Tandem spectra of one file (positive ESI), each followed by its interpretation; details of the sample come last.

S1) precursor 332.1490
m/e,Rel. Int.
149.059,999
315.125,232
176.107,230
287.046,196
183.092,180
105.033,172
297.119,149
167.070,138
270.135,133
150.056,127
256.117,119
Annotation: Composition C18H22NO5+; not identified further. Confidence 0.95. RT 99 s.
Peak formulas, by exact mass: m/z 315.125 C18H19O5+ (loss of NH3); m/z 256.117 C12H18NO5+ (loss of C6H4); m/z 176.107 C11H14NO+; m/z 167.070 C9H11O3+; m/z 149.059 C9H9O2+; m/z 105.033 C7H5O+

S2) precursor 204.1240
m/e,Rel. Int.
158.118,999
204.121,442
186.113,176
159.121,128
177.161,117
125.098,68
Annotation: Composition C9H18NO4+; not identified further. Class: Carboxylic acids and derivatives. Confidence 1.00. RT 155 s.
Peak formulas, by exact mass: m/z 204.121 precursor; m/z 186.113 C9H16NO3+ (loss of H2O); m/z 158.118 C8H16NO2+ (loss of CH2O2)

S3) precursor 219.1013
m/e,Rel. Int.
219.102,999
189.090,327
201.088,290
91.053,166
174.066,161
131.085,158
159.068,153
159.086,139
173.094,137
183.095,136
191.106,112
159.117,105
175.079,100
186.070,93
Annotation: Composition C13H15O3+; not identified further. Confidence 0.99. RT 158 s.
Possible structures for C13H16O4 [M+H-H2O]+ (probability): CC(=O)c1ccc2c(c1)C(O)C(C(C)(C)O)O2: 0.29; none of these: 0.71
Peak formulas, by exact mass: m/z 219.102 precursor; m/z 191.106 C12H15O2+ (loss of CO); m/z 189.090 C12H13O2+ (loss of CH2O); m/z 131.085 C10H11+ (loss of C3H4O3); m/z 91.053 C7H7+

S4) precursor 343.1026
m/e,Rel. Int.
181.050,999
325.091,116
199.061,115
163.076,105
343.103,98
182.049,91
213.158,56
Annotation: Composition C15H19O9+; not identified further. Confidence 0.99. RT 167 s.
Peak formulas, by exact mass: m/z 343.103 precursor; m/z 325.091 C15H17O8+ (loss of H2O); m/z 199.061 C9H11O5+; m/z 181.050 C9H9O4+; m/z 163.076 C10H11O2+

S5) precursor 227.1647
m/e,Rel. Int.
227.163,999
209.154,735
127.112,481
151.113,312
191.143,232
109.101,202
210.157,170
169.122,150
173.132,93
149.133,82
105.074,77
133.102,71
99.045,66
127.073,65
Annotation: Composition C13H23O3+; not identified further. Confidence 1.00. RT 176 s.
Peak formulas, by exact mass: m/z 227.163 precursor; m/z 209.154 C13H21O2+ (loss of H2O); m/z 191.143 C13H19O+ (loss of 2 H2O); m/z 173.132 C13H17+ (loss of 3 H2O); m/z 169.122 C10H17O2+ (loss of C3H6O); m/z 151.113 C10H15O+ (loss of C3H8O2); m/z 149.133 C11H17+ (loss of C2H6O3); m/z 127.112 C8H15O+; m/z 109.101 C8H13+; m/z 99.045 C5H7O2+

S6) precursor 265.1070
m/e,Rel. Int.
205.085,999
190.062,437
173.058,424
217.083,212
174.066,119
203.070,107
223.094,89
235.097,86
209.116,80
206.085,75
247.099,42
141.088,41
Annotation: Composition C14H17O5+; not identified further. Confidence 1.00. RT 184 s.
Peak formulas, by exact mass: m/z 235.097 C13H15O4+ (loss of CH2O); m/z 223.094 C12H15O4+ (loss of C2H2O); m/z 209.116 C12H17O3+ (loss of C2O2); m/z 205.085 C12H13O3+ (loss of C2H4O2); m/z 203.070 C12H11O3+ (loss of C2H6O2)

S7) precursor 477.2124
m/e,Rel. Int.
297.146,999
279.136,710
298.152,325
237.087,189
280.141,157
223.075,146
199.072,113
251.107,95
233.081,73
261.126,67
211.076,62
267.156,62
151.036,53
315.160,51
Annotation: Likely formula C25H32O9 ([M+H]+, ion C25H33O9+). Confidence 0.95. RT 198 s.
Peak formulas, by exact mass: m/z 315.160 C19H23O4+; m/z 297.146 C19H21O3+; m/z 279.136 C19H19O2+; m/z 261.126 C19H17O+; m/z 251.107 C17H15O2+; m/z 233.081 C13H13O4+; m/z 223.075 C15H11O2+; m/z 211.076 C14H11O2+

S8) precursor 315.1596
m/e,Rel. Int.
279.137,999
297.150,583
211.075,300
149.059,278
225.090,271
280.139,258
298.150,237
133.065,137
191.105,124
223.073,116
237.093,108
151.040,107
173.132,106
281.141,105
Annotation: Ion formula probably C19H23O4+. Confidence 0.85. RT 199 s.
Peak formulas, by exact mass: m/z 297.150 C19H21O3+ (loss of H2O); m/z 279.137 C19H19O2+ (loss of 2 H2O); m/z 237.093 C16H13O2+ (loss of C3H10O2); m/z 225.090 C15H13O2+ (loss of C4H10O2); m/z 211.075 C14H11O2+; m/z 191.105 C12H15O2+; m/z 173.132 C13H17+; m/z 149.059 C9H9O2+; m/z 133.065 C9H9O+

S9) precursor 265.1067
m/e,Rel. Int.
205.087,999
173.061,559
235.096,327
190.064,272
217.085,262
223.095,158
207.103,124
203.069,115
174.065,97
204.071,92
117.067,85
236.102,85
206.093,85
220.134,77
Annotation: Composition C14H17O5+; not identified further. Confidence 0.99. RT 217 s.
Peak formulas, by exact mass: m/z 235.096 C13H15O4+ (loss of CH2O); m/z 223.095 C12H15O4+ (loss of C2H2O); m/z 217.085 C13H13O3+ (loss of CH4O2); m/z 205.087 C12H13O3+ (loss of C2H4O2); m/z 203.069 C12H11O3+ (loss of C2H6O2); m/z 173.061 C11H9O2+ (loss of C3H8O3)

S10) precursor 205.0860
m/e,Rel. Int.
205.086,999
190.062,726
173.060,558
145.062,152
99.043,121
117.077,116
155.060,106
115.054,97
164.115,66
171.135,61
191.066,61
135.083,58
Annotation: Composition C12H13O3+; not identified further. Confidence 1.00. RT 218 s.
Peak formulas, by exact mass: m/z 205.086 precursor; m/z 173.060 C11H9O2+ (loss of CH4O); m/z 115.054 C9H7+ (loss of C3H6O3); m/z 99.043 C5H7O2+

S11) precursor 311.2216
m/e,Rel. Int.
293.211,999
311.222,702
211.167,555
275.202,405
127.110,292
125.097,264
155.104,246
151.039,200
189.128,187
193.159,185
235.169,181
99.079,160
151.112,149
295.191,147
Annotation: Composition C18H31O4+; not identified further. Confidence 0.99. RT 227 s.
Peak formulas, by exact mass: m/z 311.222 precursor; m/z 295.191 C17H27O4+ (loss of CH4); m/z 293.211 C18H29O3+ (loss of H2O); m/z 235.169 C15H23O2+ (loss of C3H8O2); m/z 211.167 C13H23O2+; m/z 193.159 C13H21O+; m/z 151.112 C10H15O+; m/z 151.039 C8H7O3+; m/z 125.097 C8H13O+

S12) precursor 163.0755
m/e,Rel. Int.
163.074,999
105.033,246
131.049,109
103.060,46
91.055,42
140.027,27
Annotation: Composition C10H11O2+; not identified further. Confidence 1.00. RT 241 s.
Possible structures for C10H10O2 [M+H]+ (probability): 3-methoxy-1-phenylprop-2-en-1-one, COC=CC(=O)c1ccccc1: 0.26; none of these: 0.74
Peak formulas, by exact mass: m/z 163.074 precursor; m/z 131.049 C9H7O+ (loss of CH4O); m/z 105.033 C7H5O+ (loss of C3H6O); m/z 91.055 C7H7+ (loss of C3H4O2)

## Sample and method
Organism: Homo sapiens
MS platform: maXis
Study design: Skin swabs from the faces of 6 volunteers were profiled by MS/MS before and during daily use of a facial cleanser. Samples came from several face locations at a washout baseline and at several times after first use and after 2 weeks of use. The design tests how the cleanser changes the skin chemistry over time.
Preparation in this study: Skin swabs from face locations; LC-MS/MS on a maXis QTOF instrument.
Material: facial skin swab
Treatment: Colgate facial cleanser
Time: day 1, 4 hours after first use
Project: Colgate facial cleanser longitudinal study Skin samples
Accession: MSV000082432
